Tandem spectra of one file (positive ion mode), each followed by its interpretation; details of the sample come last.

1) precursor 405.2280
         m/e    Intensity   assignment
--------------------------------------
      95.086           40     C7H11+
     105.070           37      C8H9+
     107.086           47     C8H11+
     109.101           37     C8H13+
     119.085           58     C9H11+
     121.101           44     C9H13+
     123.080           43    C8H11O+
     133.101           38    C10H13+
     135.081           38    C9H11O+
     145.101           40    C11H13+
     149.097           38   C10H13O+
     157.101           52    C12H13+
     159.117           43    C12H15+
     203.107           36  C13H15O2+
     217.122           37 C14H17O2+ (loss of C9H16O4)
     299.164           36 C19H23O3+ (loss of C4H10O3)
     313.180           46 C20H25O3+ (loss of C3H8O3)
     327.196           61 C21H27O3+ (loss of C2H6O3)
     355.190           55 C22H27O4+ (loss of CH6O2)
     373.202           39 C22H29O5+ (loss of CH4O)
     387.219           45
     405.227          100 C23H33O6+ precursor
Assignment: Ion formula C23H33O6+; adduct and structure open. Estimated probability 1.00. tR 9.5 min.

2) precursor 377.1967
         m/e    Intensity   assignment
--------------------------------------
      95.086           26     C7H11+
     107.086           26     C8H11+
     109.065           28     C7H9O+
     119.086           25     C9H11+
     145.101           25    C11H13+
     157.101           26    C12H13+
     161.096           25   C11H13O+
     173.133           67    C13H17+
     197.133           32 C15H17+ (loss of C6H12O6)
     225.128           30 C16H17O+ (loss of C5H12O5)
     239.143           31 C17H19O+ (loss of C4H10O5)
     243.138           30 C16H19O2+ (loss of C5H10O4)
     257.154           25 C17H21O2+ (loss of C4H8O4)
     267.138           29 C18H19O2+ (loss of C3H10O4)
     271.169           27 C18H23O2+ (loss of C3H6O4)
     285.148           39 C18H21O3+ (loss of C3H8O3)
     299.164           39 C19H23O3+ (loss of C2H6O3)
     317.175           26 C19H25O4+ (loss of C2H4O2)
     327.159           42 C20H23O4+ (loss of CH6O2)
     345.170           55 C20H25O5+ (loss of CH4O)
     359.184           31 C21H27O5+ (loss of H2O)
     377.195          100 C21H29O6+ precursor
Assignment: Ion formula C21H29O6+; adduct and structure open. Estimated probability 1.00. tR 9.5 min.

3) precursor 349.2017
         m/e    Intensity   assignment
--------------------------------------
      93.070           38      C7H9+
     105.070           41      C8H9+
     107.086           75     C8H11+
     119.086           47     C9H11+
     121.101           36     C9H13+
     125.096           57    C8H13O+
     131.085           36    C10H11+
     133.101           42    C10H13+
     145.101           38    C11H13+
     149.096           45   C10H13O+
     161.097           42 C11H13O+ (loss of C9H16O4)
     167.107           89 C10H15O2+ (loss of C10H14O3)
     171.117           40 C13H15+ (loss of C7H14O5)
     243.138           43 C16H19O2+ (loss of C4H10O3)
     253.160           39 C18H21O+ (loss of C2H8O4)
     257.153           55 C17H21O2+ (loss of C3H8O3)
     271.169           64 C18H23O2+ (loss of C2H6O3)
     289.180           46 C18H25O3+ (loss of C2H4O2)
     299.163           60 C19H23O3+ (loss of CH6O2)
     317.175           83 C19H25O4+ (loss of CH4O)
     331.190           58 C20H27O4+ (loss of H2O)
     349.201          100 C20H29O5+ precursor
Assignment: Ion formula C20H29O5+; adduct and structure open. Estimated probability 1.00. tR 9.5 min.

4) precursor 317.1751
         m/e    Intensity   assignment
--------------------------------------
     105.034           16     C7H5O+
     105.070           17      C8H9+
     107.086           18     C8H11+
     119.085           15 C9H11+ (loss of C10H14O4)
     157.101           14 C12H13+ (loss of C7H12O4)
     159.116           13 C12H15+ (loss of C7H10O4)
     171.117           16 C13H15+ (loss of C6H10O4)
     183.117           12 C14H15+ (loss of C5H10O4)
     187.112           12 C13H15O+ (loss of C6H10O3)
     197.133           13 C15H17+ (loss of C4H8O4)
     211.148           13 C16H19+ (loss of C3H6O4)
     225.128           12 C16H17O+ (loss of C3H8O3)
     225.164           12 C17H21+ (loss of C2H4O4)
     239.144           13 C17H19O+ (loss of C2H6O3)
     243.174           12 C17H23O+ (loss of C2H2O3)
     253.160           12 C18H21O+ (loss of CH2O2 + H2O)
     257.119           12
     257.153           23 C17H21O2+ (loss of C2H4O2)
     271.169           31 C18H23O2+ (loss of CH2O2)
     285.149           13 C18H21O3+ (loss of CH4O)
     299.164           38 C19H23O3+ (loss of H2O)
     317.175          100 C19H25O4+ precursor
Assignment: Ion formula C19H25O4+; adduct and structure open. Estimated probability 1.00. May be an in-source fragment of scan 2. tR 9.5 min.

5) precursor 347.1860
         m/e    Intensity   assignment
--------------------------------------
     107.086           25     C8H11+
     119.085           26     C9H11+
     133.101           26    C10H13+
     145.102           25    C11H13+
     157.101           24 C12H13+ (loss of C8H14O5)
     159.117           30 C12H15+ (loss of C8H12O5)
     171.117           29 C13H15+ (loss of C7H12O5)
     185.133           25 C14H17+ (loss of C6H10O5)
     199.112           30 C14H15O+ (loss of C6H12O4)
     227.143           28 C16H19O+ (loss of C4H8O4)
     241.123           26 C16H17O2+ (loss of C4H10O3)
     255.138           33 C17H19O2+ (loss of C3H8O3)
     269.154           44 C18H21O2+ (loss of C2H6O3)
     283.169           24 C19H23O2+ (loss of CH2O2 + H2O)
     287.164           48 C18H23O3+ (loss of C2H4O2)
     297.086           29
     301.180           28 C19H25O3+ (loss of CH2O2)
     315.159           40 C19H23O4+ (loss of CH4O)
     315.196           30
     329.175           49 C20H25O4+ (loss of H2O)
     329.211           31
     347.185          100 C20H27O5+ precursor
Assignment: Ion formula C20H27O5+; adduct and structure open. Estimated probability 1.00. tR 9.5 min.

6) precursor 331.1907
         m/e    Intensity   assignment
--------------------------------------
      93.070          100      C7H9+
     121.065           12     C8H9O+
     139.076           11 C8H11O2+ (loss of C12H16O2)
     153.091           61 C9H13O2+ (loss of C11H14O2)
     161.060           23 C10H9O2+ (loss of C10H18O2)
     173.060           14 C11H9O2+ (loss of C9H18O2)
     193.101           11
     197.096           13 C14H13O+ (loss of C6H14O3)
     211.112           16 C15H15O+ (loss of C5H12O3)
     225.128            8 C16H17O+ (loss of C4H10O3)
     235.112           16 C17H15O+ (loss of C3H12O3)
     239.107           15
     253.122           29 C17H17O2+ (loss of C3H10O2)
     263.107            7
     271.133            9 C17H19O3+ (loss of C3H8O)
     271.169           13 C18H23O2+ (loss of C2H4O2)
     281.117            7
     285.184            9 C19H25O2+ (loss of CH2O2)
     299.128            8
     299.164            8 C19H23O3+ (loss of CH4O)
     313.180           13 C20H25O3+ (loss of H2O)
     331.190           31 C20H27O4+ precursor
Assignment: Ion formula C20H27O4+; adduct and structure open. Estimated probability 1.00. tR 9.6 min.

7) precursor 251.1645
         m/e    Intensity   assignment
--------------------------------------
     107.086            3
     119.086            4
     121.101            2
     131.086            8 C10H11+ (loss of C5H12O3)
     145.101           11 C11H13+ (loss of C4H10O3)
     147.117            3
     149.096            3
     159.117            2
     173.133           47 C13H17+ (loss of C2H6O3)
     177.091            3
     177.128            2
     191.107            6 C12H15O2+ (loss of C3H8O)
     191.143           12 C13H19O+ (loss of C2H4O2)
     219.138          100 C14H19O2+ (loss of CH4O)
     233.190            3
     251.163           17 C15H23O3+ precursor
Assignment: Likely formula C15H22O3 ([M+H]+, ion C15H23O3+). Estimated probability 0.95. tR 9.6 min.
Chance of each structure for C15H22O3 [M+H]+: 6% C=C1C2CCC(C)(C)C1CCC(=O)C2C(=O)OC | 4% 3-(2-adamantyl)-2-(methoxymethyl)prop-2-enoic acid, COCC(=CC1C2CC3CC(C2)CC1C3)C(=O)O | 90% something else

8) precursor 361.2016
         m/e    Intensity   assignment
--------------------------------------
      81.070            6      C6H9+
     107.086            5     C8H11+
     109.065            6     C7H9O+
     119.086            5     C9H11+
     157.101            5    C12H13+
     159.117            6    C12H15+
     163.112            6 C11H15O+ (loss of C10H14O4)
     167.107           14 C10H15O2+ (loss of C11H14O3)
     235.132            6 C14H19O3+ (loss of C7H10O2)
     241.159            5 C17H21O+ (loss of C4H8O4)
     257.154           11 C17H21O2+ (loss of C4H8O3)
     265.159            5 C19H21O+ (loss of C2H8O4)
     269.154            8 C18H21O2+ (loss of C3H8O3)
     283.169           11 C19H23O2+ (loss of C2H6O3)
     297.185            6 C20H25O2+ (loss of CH2O2 + H2O)
     299.200           33 C20H27O2+ (loss of CH2O3)
     301.180           16 C19H25O3+ (loss of C2H4O2)
     311.164            8 C20H23O3+ (loss of CH6O2)
     315.195            8 C20H27O3+ (loss of CH2O2)
     329.175            9 C20H25O4+ (loss of CH4O)
     343.191          100 C21H27O4+ (loss of H2O)
     361.201           15 C21H29O5+ precursor
Assignment: Ion formula C21H29O5+; adduct and structure open. Estimated probability 1.00. tR 9.6 min.

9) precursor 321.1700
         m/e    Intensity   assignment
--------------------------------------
      83.049           45     C5H7O+
     119.086           27     C9H11+
     133.101           53 C10H13+ (loss of C8H12O5)
     145.101           21 C11H13+ (loss of C7H12O5)
     147.117           24 C11H15+ (loss of C7H10O5)
     161.096           27 C11H13O+ (loss of C7H12O4)
     191.070           20 C11H11O3+ (loss of C7H14O2)
     201.127           20 C14H17O+ (loss of C4H8O4)
     205.086           22 C12H13O3+ (loss of C6H12O2)
     225.128           25 C16H17O+ (loss of C2H8O4)
     229.123           31 C15H17O2+ (loss of C3H8O3)
     233.081           23 C13H13O4+ (loss of C5H12O)
     243.138           32 C16H19O2+ (loss of C2H6O3)
     247.133           31 C15H19O3+ (loss of C3H6O2)
     253.122           31 C17H17O2+ (loss of CH8O3)
     261.148           31 C16H21O3+ (loss of C2H4O2)
     271.133           25 C17H19O3+ (loss of CH6O2)
     289.144           30 C17H21O4+ (loss of CH4O)
     289.180           18
     303.159           64 C18H23O4+ (loss of H2O)
     303.195           20
     321.170          100 C18H25O5+ precursor
Assignment: Likely formula C18H24O5 ([M+H]+, ion C18H25O5+). Estimated probability 0.84. tR 9.6 min.

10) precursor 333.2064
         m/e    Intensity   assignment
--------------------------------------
      81.070           11      C6H9+
      95.086           10     C7H11+
     107.086           13     C8H11+
     133.101           11    C10H13+
     145.101           13 C11H13+ (loss of C9H16O4)
     157.102           11 C12H13+ (loss of C8H16O4)
     159.117           10 C12H15+ (loss of C8H14O4)
     171.117           16 C13H15+ (loss of C7H14O4)
     185.132           11 C14H17+ (loss of C6H12O4)
     213.128           14 C15H17O+ (loss of C5H12O3)
     227.143           12 C16H19O+ (loss of C4H10O3)
     255.175           11 C18H23O+ (loss of C2H6O3)
     269.190           10 C19H25O+ (loss of CH2O2 + H2O)
     273.150           12
     273.184           12 C18H25O2+ (loss of C2H4O2)
     287.201           22 C19H27O2+ (loss of CH2O2)
     297.185           16 C20H25O2+ (loss of 2 H2O)
     301.143           15
     301.180           14 C19H25O3+ (loss of CH4O)
     315.159           15
     315.195          100 C20H27O3+ (loss of H2O)
     333.207           35 C20H29O4+ precursor
Assignment: Ion formula C20H29O4+; adduct and structure open. Estimated probability 0.99. tR 9.6 min.

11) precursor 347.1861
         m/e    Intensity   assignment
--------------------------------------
      93.070           23      C7H9+
      95.086           27     C7H11+
     107.086           35     C8H11+
     119.086           28     C9H11+
     121.101           31     C9H13+
     133.101           25    C10H13+
     145.101           29    C11H13+
     157.101           28 C12H13+ (loss of C8H14O5)
     159.117           28 C12H15+ (loss of C8H12O5)
     171.117           26 C13H15+ (loss of C7H12O5)
     199.112           23 C14H15O+ (loss of C6H12O4)
     209.133           25 C16H17+ (loss of C4H10O5)
     213.128           22 C15H17O+ (loss of C5H10O4)
     227.143           34 C16H19O+ (loss of C4H8O4)
     255.138           36 C17H19O2+ (loss of C3H8O3)
     269.154           39 C18H21O2+ (loss of C2H6O3)
     287.164           33 C18H23O3+ (loss of C2H4O2)
     315.159           43 C19H23O4+ (loss of CH4O)
     315.196           33
     329.174           29 C20H25O4+ (loss of H2O)
     329.212           40
     347.185          100 C20H27O5+ precursor
Assignment: Ion formula C20H27O5+; adduct and structure open. Estimated probability 1.00. tR 9.7 min.

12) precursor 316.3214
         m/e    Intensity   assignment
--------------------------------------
      85.101            3     C6H13+
      88.076           11
      93.070            1
     102.091            1
     106.086           24
     171.116            1
     189.128            1
     217.122            1
     221.154            1
     249.148            1
     281.153            1
     298.186            1
     298.309            1
     299.162            1
     316.321          100 C19H42NO2+ precursor
Assignment: Ion formula C19H42NO2+; adduct and structure open. Estimated probability 1.00. tR 9.7 min.

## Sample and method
Source given for the study: environmental samples
Mass spectrometer: Q Exactive
Material: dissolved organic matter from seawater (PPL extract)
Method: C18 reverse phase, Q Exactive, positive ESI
Extract: solid phase extraction (PPL), methanol
Title: Lab ETNP 2017 and 2018
